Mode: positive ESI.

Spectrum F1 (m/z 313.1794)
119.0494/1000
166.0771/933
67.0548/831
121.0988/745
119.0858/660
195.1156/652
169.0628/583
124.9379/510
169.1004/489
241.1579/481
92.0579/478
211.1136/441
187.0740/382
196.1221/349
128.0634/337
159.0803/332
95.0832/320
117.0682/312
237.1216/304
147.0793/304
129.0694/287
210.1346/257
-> The ion is C20H25O3+. Estimated probability 0.97. It comes off at 6.0 min.
Fragment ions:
- 67.0548 C5H7+
- 119.0494 C8H7O+
- 119.0858 C9H11+
- 129.0694 C10H9+
- 147.0793 C10H11O+
- 159.0803 C11H11O+
- 166.0771 C13H10+•
- 169.1004 C13H13+
- 195.1156 C15H15+
- 241.1579 C17H21O+ loss of C3H4O2

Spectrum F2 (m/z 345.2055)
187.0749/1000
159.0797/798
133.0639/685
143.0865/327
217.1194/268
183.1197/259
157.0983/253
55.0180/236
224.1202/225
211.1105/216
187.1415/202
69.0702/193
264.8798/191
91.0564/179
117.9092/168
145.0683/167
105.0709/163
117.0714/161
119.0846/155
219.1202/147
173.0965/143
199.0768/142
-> The ion is C21H29O4+. Estimated probability 0.99. It comes off at 6.0 min.
Possible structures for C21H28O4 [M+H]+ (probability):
- 0.11 11-Nor-9-carboxy-.DELTA.9-THC, CCCCCc1cc(O)c2c(c1)OC(C)(C)C1CCC(C(=O)O)=CC21
- 0.89 not listed
Fragment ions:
- 55.0180 C3H3O+
- 69.0702 C5H9+
- 119.0846 C9H11+
- 133.0639 C9H9O+
- 159.0797 C11H11O+
- 173.0965 C12H13O+
- 187.0749 C12H11O2+
- 224.1202 C16H16O+•

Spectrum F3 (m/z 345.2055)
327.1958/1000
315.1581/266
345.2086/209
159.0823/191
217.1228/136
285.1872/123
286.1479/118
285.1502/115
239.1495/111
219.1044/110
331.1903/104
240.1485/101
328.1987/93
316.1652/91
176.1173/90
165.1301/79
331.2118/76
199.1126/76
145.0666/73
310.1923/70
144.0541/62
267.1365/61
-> Ion C21H29O4+, likely [M+H]+ of C21H28O4; structure open. Estimated probability 0.93. It comes off at 6.1 min.
Possible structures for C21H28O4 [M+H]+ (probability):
- 0.31 21-Deoxycortisone, CC(=O)C1(O)CCC2C3CCC4=CC(=O)CCC4(C)C3C(=O)CC21C
- 0.20 21-hydroxypregn-4-ene-3,11,20-trione, CC12CCC(=O)C=C1CCC1C2C(=O)CC2(C)C(C(=O)CO)CCC12
- 0.49 not listed
Fragment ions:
- 217.1228 C14H17O2+
- 315.1581 C19H23O4+ loss of C2H6
- 327.1958 C21H27O3+ loss of H2O
- 331.1903 C20H27O4+ loss of CH2
- 345.2086 C21H29O4+ precursor

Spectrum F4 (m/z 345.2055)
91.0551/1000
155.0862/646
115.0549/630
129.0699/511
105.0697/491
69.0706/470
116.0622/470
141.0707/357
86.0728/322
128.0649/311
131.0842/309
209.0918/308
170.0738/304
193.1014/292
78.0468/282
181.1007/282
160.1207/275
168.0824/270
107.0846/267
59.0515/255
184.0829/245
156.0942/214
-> The ion is C21H29O4+. Estimated probability 0.95. It comes off at 6.1 min.
Fragment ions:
- 69.0706 C5H9+
- 78.0468 C6H6+•
- 91.0551 C7H7+
- 105.0697 C8H9+
- 107.0846 C8H11+
- 115.0549 C9H7+
- 116.0622 C9H8+•
- 129.0699 C10H9+
- 155.0862 C12H11+
- 181.1007 C14H13+

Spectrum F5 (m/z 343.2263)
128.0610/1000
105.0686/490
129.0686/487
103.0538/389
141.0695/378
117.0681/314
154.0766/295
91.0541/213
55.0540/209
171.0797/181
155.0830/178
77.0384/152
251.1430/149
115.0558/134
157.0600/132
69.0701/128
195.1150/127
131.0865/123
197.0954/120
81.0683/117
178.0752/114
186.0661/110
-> The ion is C22H31O3+. Estimated probability 1.00. It comes off at 6.1 min.
Fragment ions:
- 55.0540 C4H7+
- 69.0701 C5H9+
- 77.0384 C6H5+
- 91.0541 C7H7+
- 103.0538 C8H7+
- 128.0610 C10H8+•
- 141.0695 C11H9+
- 154.0766 C12H10+•
- 171.0797 C12H11O+
- 197.0954 C14H13O+

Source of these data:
Organism: Tolypocladium inflatum
Acquired on: 6545 Q-TOF LC/MS
Preparation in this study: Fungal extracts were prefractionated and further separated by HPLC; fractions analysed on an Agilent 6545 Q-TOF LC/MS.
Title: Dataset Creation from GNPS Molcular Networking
